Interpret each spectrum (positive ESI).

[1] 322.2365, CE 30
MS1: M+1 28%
57.0709(100) (C4H9+)
121.1011(82) (C9H13+)
171.1176(80) (C13H15+)
95.0863(76) (C7H11+)
299.0608(76)
83.0862(72) (C6H11+)
109.1014(71) (C8H13+)
123.1167(57) (C9H15+)
135.1176(52) (C10H15+)
84.0813(51)
97.0654(50) (C6H9O+)
264.9082(50)
302.9088(49)
155.9153(45)
Call: Ion formula C19H32NO3+; adduct and structure open. Estimated probability 0.97. Eluted at 898 s.

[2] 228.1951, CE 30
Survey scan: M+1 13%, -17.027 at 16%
95.0862(100) (C7H11+)
109.1013(76) (C8H13+)
175.1488(65) (C13H19+ loss of 2 H2O + NH3)
83.0862(62) (C6H11+)
81.0707(36) (C6H9+)
97.1016(34) (C7H13+)
193.1594(29) (C13H21O+ loss of H2O + NH3)
69.0707(27) (C5H9+)
67.0553(21) (C5H7+)
133.1008(19) (C10H13+ loss of C3H13NO2)
151.1488(15) (C11H19+ loss of C2H7NO2)
119.0852(15) (C9H11+)
123.1169(13) (C9H15+)
147.1180(13) (C11H15+ loss of C2H11NO2)
137.0964(13)
111.0809(13) (C7H11O+)
93.0707(12) (C7H9+)
55.0551(11) (C4H7+)
85.0655(11) (C5H9O+)
71.0498(10) (C4H7O+)
135.1174(10) (C10H15+ loss of C3H11NO2)
107.0859(9) (C8H11+)
Call: Ion formula C13H26NO2+; adduct and structure open. Class: Fatty Acyls. Estimated probability 1.00. Eluted at 897 s.

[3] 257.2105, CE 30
95.0866(100) (C7H11+)
109.1016(95) (C8H13+)
226.1796(83)
123.1167(74) (C9H15+)
83.0863(62) (C6H11+)
81.0709(54) (C6H9+)
97.1017(48) (C7H13+)
69.0707(45) (C5H9+)
57.0709(40) (C4H9+)
163.1485(33) (C12H19+ loss of C3H10O3)
113.0968(31) (C7H13O+)
58.0660(31)
121.1011(27) (C9H13+)
137.1330(25) (C10H17+)
67.0552(25) (C5H7+)
203.1781(25)
99.0808(24) (C6H11O+)
127.1126(22) (C8H15O+)
147.1161(21)
111.1177(20) (C8H15+)
85.1018(20) (C6H13+)
211.2066(19) (C14H27O+ loss of CH2O2)
Call: Likely formula C15H28O3 ([M+H]+, ion C15H29O3+). Estimated probability 0.92. Eluted at 898 s.

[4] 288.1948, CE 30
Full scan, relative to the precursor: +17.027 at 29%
119.0853(100) (C9H11+)
135.0801(33) (C9H11O+)
109.1014(20) (C8H13+)
107.0492(18) (C7H7O+)
95.0863(18) (C7H11+)
57.0709(16) (C4H9+)
121.0291(13) (C7H5O2+)
69.0707(13) (C5H9+)
81.0707(13) (C6H9+)
111.1166(10) (C8H15+)
177.1647(10) (C13H21+)
71.0863(9) (C5H11+)
123.1167(8) (C9H15+)
241.2182(8)
226.1798(8)
83.0862(8) (C6H11+)
88.0763(7)
187.1494(7) (C14H19+)
97.1017(7) (C7H13+)
99.0808(6) (C6H11O+)
249.8053(6)
165.0928(6)
Call: Likely formula C18H22O2 ([M+NH4]+, ion C18H26NO2+). Estimated probability 0.95. Eluted at 897 s.
Candidates for C18H22O2 [M+NH4]+, with the chance of each: Dicumyl peroxide, CC(C)(OOC(C)(C)c1ccccc1)c1ccccc1 (16%); something else (84%)

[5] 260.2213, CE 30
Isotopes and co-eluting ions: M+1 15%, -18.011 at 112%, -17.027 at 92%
109.1014(100) (C8H13+)
95.0863(100) (C7H11+)
81.0707(69) (C6H9+)
97.1017(63) (C7H13+)
123.1167(56) (C9H15+)
83.0862(54) (C6H11+)
189.1639(54) (C14H21+ loss of H9NO3)
207.1750(53) (C14H23O+ loss of 2 H2O + NH3)
58.0660(49)
57.0709(41) (C4H9+)
69.0707(39) (C5H9+)
197.1911(39) (C13H25O+ loss of CH5NO2)
225.1894(37)
179.1790(34)
227.1833(32)
107.0859(28) (C8H11+)
252.7443(27)
99.0808(26) (C6H11O+)
242.8575(25)
188.8189(24)
163.1485(23) (C12H19+ loss of C2H11NO3)
85.1018(23) (C6H13+)
Call: Ion formula C14H30NO3+; adduct and structure open. Estimated probability 1.00. Eluted at 905 s.

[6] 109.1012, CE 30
109.1012(100) (precursor)
67.0551(100) (C5H7+ loss of C3H6)
81.0707(54) (C6H9+ loss of C2H4)
51.9011(11)
Call: Ion formula C8H13+; adduct and structure open. Estimated probability 0.97. Eluted at 904 s.

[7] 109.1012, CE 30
67.0551(100) (C5H7+ loss of C3H6)
109.1014(61) (precursor)
81.0707(42) (C6H9+ loss of C2H4)
55.0552(12) (C4H7+ loss of C4H6)
95.0169(12)
51.9221(9)
Call: Ion formula C8H13+; adduct and structure open. Estimated probability 1.00. Eluted at 894 s.

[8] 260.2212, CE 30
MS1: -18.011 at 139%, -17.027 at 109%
109.1014(100) (C8H13+)
123.1167(99) (C9H15+)
95.0862(77) (C7H11+)
179.1783(62)
97.1017(48) (C7H13+)
113.0968(45) (C7H13O+)
83.0862(39) (C6H11+)
189.1639(39) (C14H21+ loss of H9NO3)
197.1884(37)
81.0707(36) (C6H9+)
111.1166(35) (C8H15+)
69.0707(34) (C5H9+)
57.0709(28) (C4H9+)
107.0859(24) (C8H11+)
137.1330(20) (C10H17+)
121.1011(19) (C9H13+)
207.1750(18) (C14H23O+ loss of 2 H2O + NH3)
55.0552(17) (C4H7+)
225.1125(16)
71.0863(16) (C5H11+)
227.1833(16)
201.1633(16)
Call: Likely formula C14H26O3 ([M+NH4]+, ion C14H30NO3+). Estimated probability 0.97. Eluted at 895 s.

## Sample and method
Organism or sample type: Homo sapiens
Instrument: Agilent 6545 QTOF
Strain: MDA-MB-231
Genotype: control (empty vector)
Material: breast cancer cells
Extract: 80% methanol
This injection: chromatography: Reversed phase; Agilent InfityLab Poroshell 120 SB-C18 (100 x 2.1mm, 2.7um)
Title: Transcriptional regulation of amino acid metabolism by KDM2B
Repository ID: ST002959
